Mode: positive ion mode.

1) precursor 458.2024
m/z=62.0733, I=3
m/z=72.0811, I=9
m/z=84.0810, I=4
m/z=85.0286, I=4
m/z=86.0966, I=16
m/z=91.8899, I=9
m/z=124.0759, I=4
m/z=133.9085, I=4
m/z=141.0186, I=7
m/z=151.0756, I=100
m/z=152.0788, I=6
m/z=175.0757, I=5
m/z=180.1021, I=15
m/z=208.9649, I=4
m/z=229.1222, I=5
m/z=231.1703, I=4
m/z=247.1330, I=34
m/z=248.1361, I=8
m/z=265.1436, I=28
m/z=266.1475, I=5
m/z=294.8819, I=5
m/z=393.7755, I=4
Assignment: C21H32NO10+; most likely C21H28O10 as [M+NH4]+. No structure assigned. (p = 0.95). It comes off at 189 s.
Structure candidates for C21H28O10 [M+NH4]+, most likely first: gamma-CEHC glucuronide, Cc1c(OC2OC(C(=O)O)C(O)C(O)C2O)cc2c(c1C)OC(C)(CCC(=O)O)CC2 (45%); something else (55%)
Assigned peaks: 85.0286: C4H5O2+; 141.0186: C6H5O4+; 151.0756: C9H11O2+; 175.0757: C11H11O2+; 180.1021: C10H14NO2+; 229.1222: C15H17O2+; 247.1330: C15H19O3+; 265.1436: C15H21O4+

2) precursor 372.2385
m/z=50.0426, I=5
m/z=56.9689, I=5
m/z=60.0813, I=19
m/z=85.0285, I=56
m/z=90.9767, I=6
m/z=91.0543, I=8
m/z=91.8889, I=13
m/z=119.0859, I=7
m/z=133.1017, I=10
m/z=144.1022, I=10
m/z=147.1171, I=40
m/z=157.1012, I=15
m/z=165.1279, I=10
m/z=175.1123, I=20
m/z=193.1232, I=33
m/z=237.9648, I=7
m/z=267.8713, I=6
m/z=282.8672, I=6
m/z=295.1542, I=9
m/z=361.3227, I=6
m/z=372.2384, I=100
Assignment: Fragments are those of a acylcarnitine. Mass fits CAR 12:2;O2, C19H33NO6, as [M+H]+. It comes off at 193 s.
Assigned peaks: 60.0813: C3H10N+; 85.0285: C4H5O2+; 91.0543: C7H7+; 119.0859: C9H11+; 133.1017: C10H13+; 144.1022: C7H14NO2+; 147.1171: C11H15+; 157.1012: C12H13+; 165.1279: C11H17O+; 175.1123: C12H15O+; 193.1232: C12H17O2+; 295.1542: C16H23O5+ (loss of C3H11NO); 372.2384: C19H34NO6+ (precursor)

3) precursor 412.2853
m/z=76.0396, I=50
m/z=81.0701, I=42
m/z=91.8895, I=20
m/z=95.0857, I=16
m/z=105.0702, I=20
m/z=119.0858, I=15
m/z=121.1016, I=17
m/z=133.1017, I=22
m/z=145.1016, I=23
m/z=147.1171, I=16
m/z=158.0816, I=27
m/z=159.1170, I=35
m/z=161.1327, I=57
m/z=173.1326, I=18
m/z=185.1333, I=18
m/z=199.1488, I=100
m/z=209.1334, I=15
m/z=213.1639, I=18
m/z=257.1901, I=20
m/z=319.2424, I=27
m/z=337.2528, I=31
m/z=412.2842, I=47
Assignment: C26H38NO3+; most likely C26H41NO5 as [M+H-2H2O]+. No structure assigned. (p = 0.89). It comes off at 197 s.
Assigned peaks: 76.0396: C2H6NO2+; 81.0701: C6H9+; 95.0857: C7H11+; 105.0702: C8H9+; 119.0858: C9H11+; 121.1016: C9H13+; 133.1017: C10H13+; 145.1016: C11H13+; 147.1171: C11H15+; 158.0816: C7H12NO3+; 159.1170: C12H15+; 161.1327: C12H17+; 173.1326: C13H17+; 185.1333: C14H17+; 199.1488: C15H19+; 209.1334: C16H17+; 213.1639: C16H21+; 257.1901: C18H25O+; 319.2424: C24H31+ (loss of C2H7NO3); 337.2528: C24H33O+ (loss of C2H5NO2); 412.2842: C26H38NO3+ (precursor)

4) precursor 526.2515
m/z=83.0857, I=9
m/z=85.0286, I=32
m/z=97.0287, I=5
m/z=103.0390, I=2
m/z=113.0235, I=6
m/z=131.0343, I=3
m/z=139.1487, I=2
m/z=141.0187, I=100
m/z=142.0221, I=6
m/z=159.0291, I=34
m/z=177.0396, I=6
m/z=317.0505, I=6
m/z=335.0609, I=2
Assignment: C22H40NO13+; most likely C22H36O13 as [M+NH4]+. No structure assigned. (p = 0.95). It comes off at 197 s.
Assigned peaks: 83.0857: C6H11+; 85.0286: C4H5O2+; 97.0287: C5H5O2+; 113.0235: C5H5O3+; 141.0187: C6H5O4+; 159.0291: C6H7O5+; 177.0396: C6H9O6+

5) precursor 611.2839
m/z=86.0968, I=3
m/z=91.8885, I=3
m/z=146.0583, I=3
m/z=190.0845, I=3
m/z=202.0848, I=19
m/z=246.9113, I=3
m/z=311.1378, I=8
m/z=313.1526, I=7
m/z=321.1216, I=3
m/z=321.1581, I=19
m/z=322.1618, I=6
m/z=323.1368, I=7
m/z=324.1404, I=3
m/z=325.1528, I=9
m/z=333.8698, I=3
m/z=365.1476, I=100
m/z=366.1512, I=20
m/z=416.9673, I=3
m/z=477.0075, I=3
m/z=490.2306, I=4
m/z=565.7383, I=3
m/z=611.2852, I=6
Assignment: C33H40N4NaO6+; most likely C33H40N4O6 as [M+Na]+. No structure assigned. Likely class: Tetrapyrroles and derivatives. (p = 0.95). It comes off at 204 s.
Structure candidates for C33H40N4O6 [M+Na]+, most likely first: C=CC1=C(C)C(Cc2[nH]c(Cc3[nH]c(CC4NC(=O)C(C)=C4C=C)c(C)c3CCC(=O)O)c(CCC(=O)O)c2C)NC1=O (46%); C=CC1=C(C)C(Cc2[nH]c(Cc3[nH]c(CC4NC(=O)C(C=C)=C4C)c(C)c3CCC(=O)O)c(CCC(=O)O)c2C)NC1=O (in silico) (4%); something else (50%)
Assigned peaks: 202.0848: C10H13NNaO2+; 311.1378: C16H20N2NaO3+; 313.1526: C16H22N2NaO3+; 321.1581: C18H22N2NaO2+; 323.1368: C17H20N2NaO3+; 325.1528: C17H22N2NaO3+; 611.2852: C33H40N4NaO6+ (precursor)

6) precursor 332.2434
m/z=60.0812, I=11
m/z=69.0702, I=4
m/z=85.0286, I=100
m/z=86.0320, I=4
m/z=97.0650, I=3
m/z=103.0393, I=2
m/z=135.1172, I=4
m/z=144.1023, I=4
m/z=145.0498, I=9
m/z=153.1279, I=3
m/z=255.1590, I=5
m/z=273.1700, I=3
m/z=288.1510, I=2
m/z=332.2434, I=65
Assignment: Level 3: CAR 10:0;O | C17H33NO5 | [M+H]+. It comes off at 208 s.
Assigned peaks: 60.0812: C3H10N+; 85.0286: C4H5O2+; 144.1023: C7H14NO2+; 145.0498: C6H9O4+; 255.1590: C14H23O4+ (loss of C3H11NO); 332.2434: C17H34NO5+ (precursor)

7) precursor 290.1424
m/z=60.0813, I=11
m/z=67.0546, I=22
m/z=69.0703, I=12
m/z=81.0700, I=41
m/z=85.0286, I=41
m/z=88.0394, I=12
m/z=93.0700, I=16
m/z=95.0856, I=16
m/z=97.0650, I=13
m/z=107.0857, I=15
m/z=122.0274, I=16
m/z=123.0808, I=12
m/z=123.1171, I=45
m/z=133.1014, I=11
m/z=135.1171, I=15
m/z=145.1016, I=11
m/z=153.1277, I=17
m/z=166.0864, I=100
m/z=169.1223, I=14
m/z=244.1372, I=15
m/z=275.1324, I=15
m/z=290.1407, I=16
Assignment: C13H24NO4S+; most likely C13H23NO4S as [M+H]+. No structure assigned. (p = 0.72). It comes off at 208 s.
Assigned peaks: 60.0813: C3H10N+; 67.0546: C5H7+; 69.0703: C5H9+; 81.0700: C6H9+; 85.0286: C4H5O2+; 88.0394: C3H6NO2+; 93.0700: C7H9+; 95.0856: C7H11+; 97.0650: C6H9O+; 107.0857: C8H11+; 122.0274: C3H8NO2S+; 123.0808: C8H11O+; 123.1171: C9H15+; 133.1014: C10H13+; 135.1171: C10H15+; 145.1016: C11H13+; 153.1277: C10H17O+; 166.0864: C9H12NO2+; 169.1223: C10H17O2+; 244.1372: C12H22NO2S+ (loss of CH2O2); 290.1407: C13H24NO4S+ (precursor)

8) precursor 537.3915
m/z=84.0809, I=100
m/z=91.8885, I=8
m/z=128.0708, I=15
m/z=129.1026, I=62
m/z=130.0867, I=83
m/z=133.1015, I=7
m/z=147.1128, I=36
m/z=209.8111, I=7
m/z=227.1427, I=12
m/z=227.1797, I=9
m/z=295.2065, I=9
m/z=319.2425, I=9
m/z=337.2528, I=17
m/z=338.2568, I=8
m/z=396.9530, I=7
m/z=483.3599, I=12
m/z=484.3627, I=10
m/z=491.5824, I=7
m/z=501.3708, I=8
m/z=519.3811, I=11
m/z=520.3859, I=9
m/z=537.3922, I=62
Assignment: Formula C30H52N2O6, ion [M+H]+. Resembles Lys-CA (C12(C)CCC(O)CC1CC(O)C1C2CC(O)C2(C)C(C(C)CCC(=O)NC(CCCCN)C(=O)O)CCC12) but not peak for peak; possibly an isomer. The spectrum does not separate it from Lys-bMCA (CC(CCC(=O)NC(CCCCN)C(=O)O)C1CCC2C3C(O)C(O)C4CC(O)CCC4(C)C3CCC12C). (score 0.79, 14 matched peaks). It comes off at 209 s.
Assigned peaks: 84.0809: C5H10N+; 128.0708: C6H10NO2+; 129.1026: C6H13N2O+; 130.0867: C6H12NO2+; 133.1015: C10H13+; 147.1128: C6H15N2O2+; 227.1427: C16H19O+; 227.1797: C17H23+; 483.3599: C30H47N2O3+ (loss of 3 H2O); 501.3708: C30H49N2O4+ (loss of 2 H2O); 519.3811: C30H51N2O5+ (loss of H2O); 537.3922: C30H53N2O6+ (precursor)

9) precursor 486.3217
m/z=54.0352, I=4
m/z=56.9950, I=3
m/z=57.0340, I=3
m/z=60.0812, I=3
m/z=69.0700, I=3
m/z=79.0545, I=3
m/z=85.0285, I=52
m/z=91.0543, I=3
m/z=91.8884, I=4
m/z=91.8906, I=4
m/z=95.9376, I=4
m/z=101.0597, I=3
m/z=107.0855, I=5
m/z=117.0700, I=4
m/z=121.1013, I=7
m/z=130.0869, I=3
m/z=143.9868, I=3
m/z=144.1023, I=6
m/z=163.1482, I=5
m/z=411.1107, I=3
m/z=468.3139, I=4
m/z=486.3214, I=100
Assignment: Composition C29H44NO5+; not identified further. (p = 0.92). It comes off at 213 s.
Assigned peaks: 57.0340: C3H5O+; 60.0812: C3H10N+; 69.0700: C5H9+; 79.0545: C6H7+; 85.0285: C4H5O2+; 91.0543: C7H7+; 101.0597: C5H9O2+; 107.0855: C8H11+; 117.0700: C9H9+; 121.1013: C9H13+; 130.0869: C6H12NO2+; 144.1023: C7H14NO2+; 163.1482: C12H19+; 486.3214: C29H44NO5+ (precursor)

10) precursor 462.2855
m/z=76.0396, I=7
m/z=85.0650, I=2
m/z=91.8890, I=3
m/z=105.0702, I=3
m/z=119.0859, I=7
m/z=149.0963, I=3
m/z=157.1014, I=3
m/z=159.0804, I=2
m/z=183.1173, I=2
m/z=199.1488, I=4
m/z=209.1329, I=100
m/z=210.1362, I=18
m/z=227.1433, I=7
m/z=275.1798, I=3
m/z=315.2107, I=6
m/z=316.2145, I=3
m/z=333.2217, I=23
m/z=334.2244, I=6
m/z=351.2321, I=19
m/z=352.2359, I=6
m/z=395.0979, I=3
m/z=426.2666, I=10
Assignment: Composition C26H40NO6+; not identified further. (p = 1.00). It comes off at 214 s.
Assigned peaks: 76.0396: C2H6NO2+; 119.0859: C9H11+; 209.1329: C16H17+; 227.1433: C16H19O+; 315.2107: C24H27+; 333.2217: C24H29O+; 351.2321: C24H31O2+

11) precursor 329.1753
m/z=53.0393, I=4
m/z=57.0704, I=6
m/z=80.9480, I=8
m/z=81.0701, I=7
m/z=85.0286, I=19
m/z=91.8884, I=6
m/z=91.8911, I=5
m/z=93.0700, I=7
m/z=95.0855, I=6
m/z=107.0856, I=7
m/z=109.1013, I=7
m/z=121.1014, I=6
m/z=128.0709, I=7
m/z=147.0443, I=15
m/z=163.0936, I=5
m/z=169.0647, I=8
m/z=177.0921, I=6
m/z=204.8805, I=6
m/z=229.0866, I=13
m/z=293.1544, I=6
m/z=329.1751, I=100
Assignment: Composition C20H25O4+; not identified further. (p = 0.91). It comes off at 215 s.
Assigned peaks: 53.0393: C4H5+; 57.0704: C4H9+; 81.0701: C6H9+; 85.0286: C4H5O2+; 93.0700: C7H9+; 95.0855: C7H11+; 107.0856: C8H11+; 109.1013: C8H13+; 121.1014: C9H13+; 147.0443: C9H7O2+; 169.0647: C12H9O+; 177.0921: C11H13O2+; 229.0866: C14H13O3+; 293.1544: C20H21O2+ (loss of 2 H2O); 329.1751: C20H25O4+ (precursor)

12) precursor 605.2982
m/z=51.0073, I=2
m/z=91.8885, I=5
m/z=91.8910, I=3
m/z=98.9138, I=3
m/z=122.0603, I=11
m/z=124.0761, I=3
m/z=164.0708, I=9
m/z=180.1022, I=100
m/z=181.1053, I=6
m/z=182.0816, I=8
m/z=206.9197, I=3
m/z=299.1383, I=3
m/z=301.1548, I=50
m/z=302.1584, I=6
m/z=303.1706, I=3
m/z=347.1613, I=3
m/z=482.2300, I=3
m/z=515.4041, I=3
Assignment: C33H41N4O7+; most likely C33H40N4O7 as [M+H]+. No structure assigned. Likely class: Tetrapyrroles and derivatives. (p = 0.94). It comes off at 219 s.
Assigned peaks: 122.0603: C7H8NO+; 164.0708: C9H10NO2+; 180.1022: C10H14NO2+; 182.0816: C9H12NO3+; 301.1548: C17H21N2O3+

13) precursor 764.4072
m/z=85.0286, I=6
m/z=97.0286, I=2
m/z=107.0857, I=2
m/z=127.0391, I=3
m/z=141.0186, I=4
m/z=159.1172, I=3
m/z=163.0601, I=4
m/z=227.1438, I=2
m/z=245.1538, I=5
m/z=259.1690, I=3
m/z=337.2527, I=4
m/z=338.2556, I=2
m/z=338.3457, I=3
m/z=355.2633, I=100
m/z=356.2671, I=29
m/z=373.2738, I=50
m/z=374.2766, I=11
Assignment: C36H62NO16+; most likely C36H58O16 as [M+NH4]+. No structure assigned. (p = 0.96). It comes off at 220 s.
Structure candidates for C36H58O16 [M+NH4]+, most likely first: CC(CCC(=O)O)C1CCC2C3C(O)CC4CC(OC5OC(C(=O)O)C(O)C(OC6OC(CO)C(O)C(O)C6O)C5O)CCC4(C)C3CC(O)C12C (in silico) (6%); CC(CCC(=O)O)C1CCC2C3C(O)CC4CC(OC5OC(C(=O)O)C(OC6OC(CO)C(O)C(O)C6O)C(O)C5O)CCC4(C)C3CC(O)C12C (in silico) (5%); something else (89%)
Assigned peaks: 85.0286: C4H5O2+; 245.1538: C16H21O2+; 337.2527: C24H33O+; 355.2633: C24H35O2+; 373.2738: C24H37O3+

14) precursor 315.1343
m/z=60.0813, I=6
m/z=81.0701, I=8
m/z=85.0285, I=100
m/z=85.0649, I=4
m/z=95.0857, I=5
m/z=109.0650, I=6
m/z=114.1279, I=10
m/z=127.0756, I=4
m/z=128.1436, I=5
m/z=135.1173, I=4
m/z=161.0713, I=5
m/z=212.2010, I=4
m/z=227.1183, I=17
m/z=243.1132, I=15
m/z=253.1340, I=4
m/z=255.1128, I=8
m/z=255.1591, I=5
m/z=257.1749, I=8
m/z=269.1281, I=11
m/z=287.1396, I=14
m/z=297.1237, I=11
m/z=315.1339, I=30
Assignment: Composition C17H19N2O4+; not identified further. (p = 0.98). It comes off at 229 s.
Assigned peaks: 60.0813: C3H10N+; 81.0701: C6H9+; 85.0285: C4H5O2+; 95.0857: C7H11+; 109.0650: C7H9O+; 161.0713: C9H9N2O+; 227.1183: C14H15N2O+ (loss of C3H4O3); 243.1132: C14H15N2O2+ (loss of C3H4O2); 255.1128: C15H15N2O2+ (loss of C2H4O2); 269.1281: C16H17N2O2+ (loss of CH2O2); 287.1396: C16H19N2O3+ (loss of CO); 297.1237: C17H17N2O3+ (loss of H2O); 315.1339: C17H19N2O4+ (precursor)

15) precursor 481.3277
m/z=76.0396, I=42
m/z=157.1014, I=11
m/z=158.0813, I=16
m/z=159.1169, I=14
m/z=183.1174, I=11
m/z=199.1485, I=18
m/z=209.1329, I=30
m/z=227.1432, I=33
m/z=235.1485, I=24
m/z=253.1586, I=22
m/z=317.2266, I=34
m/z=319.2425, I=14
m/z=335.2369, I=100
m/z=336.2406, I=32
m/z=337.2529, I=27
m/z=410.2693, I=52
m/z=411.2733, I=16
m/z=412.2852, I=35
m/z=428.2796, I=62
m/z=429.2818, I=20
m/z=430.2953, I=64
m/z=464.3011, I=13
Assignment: C26H45N2O6+; most likely C26H41NO6 as [M+NH4]+. No structure assigned. Likely class: Steroids and steroid derivatives. (p = 0.96). It comes off at 231 s.
Structure candidates for C26H41NO6 [M+NH4]+, most likely first: 7-oxo-glycodeoxycholate, CC(CCC(=O)NCC(=O)O)C1CCC2C3C(=O)CC4CC(O)CCC4(C)C3CC(O)C12C (31%); something else (69%)
Assigned peaks: 76.0396: C2H6NO2+; 157.1014: C12H13+; 158.0813: C7H12NO3+; 159.1169: C12H15+; 183.1174: C14H15+; 199.1485: C15H19+; 209.1329: C16H17+; 227.1432: C16H19O+; 235.1485: C18H19+; 253.1586: C18H21O+; 317.2266: C24H29+; 319.2425: C24H31+; 335.2369: C24H31O+; 337.2529: C24H33O+; 410.2693: C26H36NO3+ (loss of H9NO3); 428.2796: C26H38NO4+ (loss of 2 H2O + NH3); 464.3011: C26H42NO6+ (loss of NH3)

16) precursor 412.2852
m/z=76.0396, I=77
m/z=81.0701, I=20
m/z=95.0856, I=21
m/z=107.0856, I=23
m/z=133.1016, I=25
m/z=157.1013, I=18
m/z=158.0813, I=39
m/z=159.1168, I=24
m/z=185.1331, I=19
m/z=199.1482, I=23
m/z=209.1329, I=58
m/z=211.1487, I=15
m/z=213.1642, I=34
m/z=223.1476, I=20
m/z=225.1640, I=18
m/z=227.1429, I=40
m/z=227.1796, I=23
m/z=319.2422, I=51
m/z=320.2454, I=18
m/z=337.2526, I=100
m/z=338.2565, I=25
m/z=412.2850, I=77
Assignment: Composition C26H38NO3+; not identified further. Likely class: Steroids and steroid derivatives. Possibly formed in the source. (p = 0.99). It comes off at 233 s.
Assigned peaks: 76.0396: C2H6NO2+; 81.0701: C6H9+; 95.0856: C7H11+; 107.0856: C8H11+; 133.1016: C10H13+; 157.1013: C12H13+; 158.0813: C7H12NO3+; 159.1168: C12H15+; 185.1331: C14H17+; 199.1482: C15H19+; 209.1329: C16H17+; 211.1487: C16H19+; 213.1642: C16H21+; 223.1476: C17H19+; 225.1640: C17H21+; 227.1429: C16H19O+; 227.1796: C17H23+; 319.2422: C24H31+ (loss of C2H7NO3); 337.2526: C24H33O+ (loss of C2H5NO2); 412.2850: C26H38NO3+ (precursor)

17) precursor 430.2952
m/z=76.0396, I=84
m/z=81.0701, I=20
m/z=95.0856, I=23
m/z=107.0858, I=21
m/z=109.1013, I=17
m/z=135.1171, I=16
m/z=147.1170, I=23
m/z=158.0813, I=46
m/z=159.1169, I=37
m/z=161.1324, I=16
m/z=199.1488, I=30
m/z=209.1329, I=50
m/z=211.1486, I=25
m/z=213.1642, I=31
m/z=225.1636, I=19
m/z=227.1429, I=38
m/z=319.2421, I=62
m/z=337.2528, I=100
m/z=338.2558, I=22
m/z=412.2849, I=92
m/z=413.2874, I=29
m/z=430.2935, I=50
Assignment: Composition C26H40NO4+; not identified further. (p = 1.00). It comes off at 234 s.
Assigned peaks: 76.0396: C2H6NO2+; 81.0701: C6H9+; 95.0856: C7H11+; 107.0858: C8H11+; 109.1013: C8H13+; 135.1171: C10H15+; 147.1170: C11H15+; 158.0813: C7H12NO3+; 159.1169: C12H15+; 161.1324: C12H17+; 199.1488: C15H19+; 209.1329: C16H17+; 211.1486: C16H19+; 213.1642: C16H21+; 225.1636: C17H21+; 227.1429: C16H19O+; 319.2421: C24H31+; 337.2528: C24H33O+ (loss of C2H7NO3); 412.2849: C26H38NO3+ (loss of H2O); 430.2935: C26H40NO4+ (precursor)

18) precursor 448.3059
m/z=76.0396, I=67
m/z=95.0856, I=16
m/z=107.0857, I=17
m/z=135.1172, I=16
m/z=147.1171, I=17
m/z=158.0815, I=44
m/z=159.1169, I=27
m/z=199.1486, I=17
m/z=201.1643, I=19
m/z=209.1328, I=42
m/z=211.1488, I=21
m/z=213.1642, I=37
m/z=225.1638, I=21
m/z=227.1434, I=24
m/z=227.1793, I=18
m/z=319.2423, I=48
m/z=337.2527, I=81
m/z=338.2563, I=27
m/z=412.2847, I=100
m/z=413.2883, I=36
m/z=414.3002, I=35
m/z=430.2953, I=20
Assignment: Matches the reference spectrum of glycocholic acid. Formula C26H43NO6, ion [M+H-H2O]+, structure CC(CCC(=O)NCC(=O)O)C1CCC2C3C(O)CC4CC(O)CCC4(C)C3CC(O)C12C. It comes off at 236 s.
Assigned peaks: 76.0396: C2H6NO2+; 95.0856: C7H11+; 107.0857: C8H11+; 135.1172: C10H15+; 147.1171: C11H15+; 158.0815: C7H12NO3+ (*C(C)CCC(=O)NCC(=O)O); 159.1169: C12H15+; 199.1486: C15H19+; 201.1643: C15H21+; 209.1328: C16H17+; 211.1488: C16H19+; 213.1642: C16H21+; 225.1638: C17H21+; 227.1434: C16H19O+; 227.1793: C17H23+; 319.2423: C24H31+; 337.2527: C24H33O+; 412.2847: C26H38NO3+ (loss of 2 H2O); 430.2953: C26H40NO4+ (loss of H2O)

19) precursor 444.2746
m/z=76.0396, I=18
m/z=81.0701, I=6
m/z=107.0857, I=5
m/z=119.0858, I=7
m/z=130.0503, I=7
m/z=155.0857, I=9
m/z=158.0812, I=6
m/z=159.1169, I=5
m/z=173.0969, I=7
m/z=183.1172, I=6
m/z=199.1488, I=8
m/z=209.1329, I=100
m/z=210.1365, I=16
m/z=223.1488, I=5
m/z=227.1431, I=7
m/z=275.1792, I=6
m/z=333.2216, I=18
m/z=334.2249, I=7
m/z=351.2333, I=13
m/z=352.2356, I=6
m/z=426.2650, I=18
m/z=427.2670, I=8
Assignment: Composition C26H38NO5+; not identified further. (p = 1.00). It comes off at 237 s.
Assigned peaks: 76.0396: C2H6NO2+; 81.0701: C6H9+; 107.0857: C8H11+; 119.0858: C9H11+; 130.0503: C5H8NO3+; 155.0857: C12H11+; 158.0812: C7H12NO3+; 159.1169: C12H15+; 173.0969: C12H13O+; 183.1172: C14H15+; 199.1488: C15H19+; 209.1329: C16H17+; 223.1488: C17H19+; 227.1431: C16H19O+; 333.2216: C24H29O+; 351.2333: C24H31O2+ (loss of C2H7NO3); 426.2650: C26H36NO4+ (loss of H2O)

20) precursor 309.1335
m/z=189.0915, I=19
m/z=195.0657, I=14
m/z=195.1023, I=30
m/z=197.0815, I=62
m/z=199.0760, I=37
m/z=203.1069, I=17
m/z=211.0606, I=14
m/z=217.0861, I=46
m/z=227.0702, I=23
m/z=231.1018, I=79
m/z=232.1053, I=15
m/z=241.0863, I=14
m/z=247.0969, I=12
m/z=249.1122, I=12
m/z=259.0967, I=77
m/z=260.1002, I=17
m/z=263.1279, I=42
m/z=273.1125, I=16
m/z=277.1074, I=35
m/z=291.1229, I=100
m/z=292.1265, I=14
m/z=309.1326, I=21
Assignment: C16H21O6+; most likely C16H20O6 as [M+H]+. No structure assigned. (p = 0.95). It comes off at 238 s.
Structure candidates for C16H20O6 [M+H]+, most likely first: COC1=C(OC)C(=O)C(CCC2(C)CCC(=O)O2)=C(C)C1=O (30%); COC1=C(OC)C(=O)C(CC=C(C)CCC(=O)O)=C(C)C1=O (17%); COCC12C(=O)C(OC)=CC(=O)C1CC=C(C)C2CC(=O)O (9%); C=CCC1=C(C(C)(C)CC(=O)O)C(=O)C(OC)=C(OC)C1=O (4%); something else (40%)
Assigned peaks: 189.0915: C12H13O2+; 195.0657: C10H11O4+; 195.1023: C11H15O3+; 197.0815: C10H13O4+; 199.0760: C13H11O2+; 203.1069: C13H15O2+; 211.0606: C10H11O5+ (loss of C6H10O); 217.0861: C13H13O3+ (loss of C3H8O3); 227.0702: C14H11O3+ (loss of C2H10O3); 231.1018: C14H15O3+ (loss of C2H6O3); 241.0863: C15H13O3+ (loss of CH8O3); 247.0969: C14H15O4+ (loss of C2H6O2); 249.1122: C14H17O4+ (loss of C2H4O2); 259.0967: C15H15O4+ (loss of CH6O2); 263.1279: C15H19O4+ (loss of CH2O2); 273.1125: C16H17O4+ (loss of 2 H2O); 277.1074: C15H17O5+ (loss of CH4O); 291.1229: C16H19O5+ (loss of H2O); 309.1326: C16H21O6+ (precursor)

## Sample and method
Organism or sample type: Homo sapiens
Instrument: Q Exactive
Preparation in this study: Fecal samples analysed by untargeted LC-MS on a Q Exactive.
Clinical group: inflammatory bowel disease
Material: feces
Dataset: IBD Stool Samples Metabolomics
Accession: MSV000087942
